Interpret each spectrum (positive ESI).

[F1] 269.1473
**dominant (over 30%)** 269.1471 [precursor]
**intermediate (10 to 30%)** 120.0808 [C8H10N+]
**minor (up to 10%)** 183.1131 [C9H15N2O2+ (loss of C2H7NaO2)], 181.0524, 242.2012, 229.1222, 118.0873 [C5H12NO2+], 225.0726, 84.0453 [C4H6NO+], 179.0254, 136.0769, 157.1094, 137.0803 [C5H13O4+], 85.0290 [C4H5O2+], 228.9163, 211.1456 [C11H19N2O2+ (loss of H3NaO2)], 83.0860 [C6H11+], 112.0878
Best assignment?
Likely formula C11H22N2O4 ([M+Na]+, ion C11H22N2NaO4+). Likely class: Carboxylic acids and derivatives. This ion alone may not settle the call. (p = 0.93). Elutes at 0.9 min.

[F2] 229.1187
**dominant (over 30%)** 116.0707 [C5H10NO2+], 86.0966 [C5H12N+], 183.1130 [C9H15N2O2+ (loss of CH2O2)], 84.0446 [C4H6NO+], 118.0863 [C5H12NO2+]
**intermediate (10 to 30%)** 198.0469, 85.0286 [C4H5O2+], 155.0466
**minor (up to 10%)** 81.0337 [C5H5O+], 127.0392 [C6H7O3+], 109.0286 [C6H5O2+], 229.1193 [precursor], 189.0420, 184.1167, 164.0522, 117.0743, 176.0520, 138.0915 [C8H12NO+ (loss of C2H5NO3)]
Annotation?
Composition C10H17N2O4+; not identified further. Likely class: Carboxylic acids and derivatives. (p = 1.00). Elutes at 0.9 min.

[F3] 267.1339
**dominant (over 30%)** 267.1339 [precursor], 223.1443 [C12H19N2O2+ (loss of CO2)], 85.0286 [C4H5O2+]
**intermediate (10 to 30%)** 120.0807 [C8H10N+], 222.1124 [C12H16NO3+ (loss of CH3NO)], 112.0758 [C6H10NO+], 89.0598 [C4H9O2+], 97.0285 [C5H5O2+], 127.0390 [C6H7O3+], 250.1083 [C13H16NO4+ (loss of NH3)], 110.0602 [C6H8NO+], 167.0703 [C9H11O3+], 136.0618, 155.0815 [C7H11N2O2+], 251.1042 [C12H15N2O4+ (loss of CH4)], 120.0459, 186.0940, 116.0720
Identity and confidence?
C13H19N2O4+ fits the precursor and fragments; [M+H]+ of C13H18N2O4. Structure not assigned. Elutes at 0.6 min.

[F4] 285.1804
**dominant (over 30%)** 126.0914 [C7H12NO+], 285.1805 [precursor]
**intermediate (10 to 30%)** 239.1754 [C13H23N2O2+ (loss of CH2O2)], 128.1072 [C7H14NO+], 98.0602 [C5H8NO+], 84.0809 [C5H10N+]
**minor (up to 10%)** 86.0966 [C5H12N+], 127.0951, 81.0337 [C5H5O+], 154.1227 [C9H16NO+], 240.1824, 101.0607 [C5H9O2+], 85.0293 [C4H5O2+], 154.0883, 282.0324, 172.0991, 162.0567, 116.0719
Annotation?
Composition C14H25N2O4+; not identified further. Likely class: Carboxylic acids and derivatives. (p = 1.00). Elutes at 0.9 min.

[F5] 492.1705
**dominant (over 30%)** 150.0551 [C8H8NO2+], 168.0656 [C8H10NO3+], 132.0445 [C8H6NO+]
**intermediate (10 to 30%)** 85.0286 [C4H5O2+], 118.0651 [C8H8N+], 294.0964 [C14H16NO6+]
**minor (up to 10%)** 97.0294 [C5H5O2+], 151.0603, 174.0573, 330.1237, 127.0407, 312.1122, 210.0791, 192.0685, 140.0700 [C7H10NO2+], 195.1042, 134.0617, 145.0512
Best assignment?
Likely formula C20H29NO13 ([M+H]+, ion C20H30NO13+). (p = 0.94). Elutes at 0.7 min.

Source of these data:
Organism: Zea mays with Bacillus subtilis
Mass spectrometer: Q-Exactive
Preparation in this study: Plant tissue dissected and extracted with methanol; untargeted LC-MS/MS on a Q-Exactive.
Treatment: Bacillus subtilis inoculation
Extract: methanol
Material: corn plant tissue
Data set: Corn-Bacillus Interaction V
Tags: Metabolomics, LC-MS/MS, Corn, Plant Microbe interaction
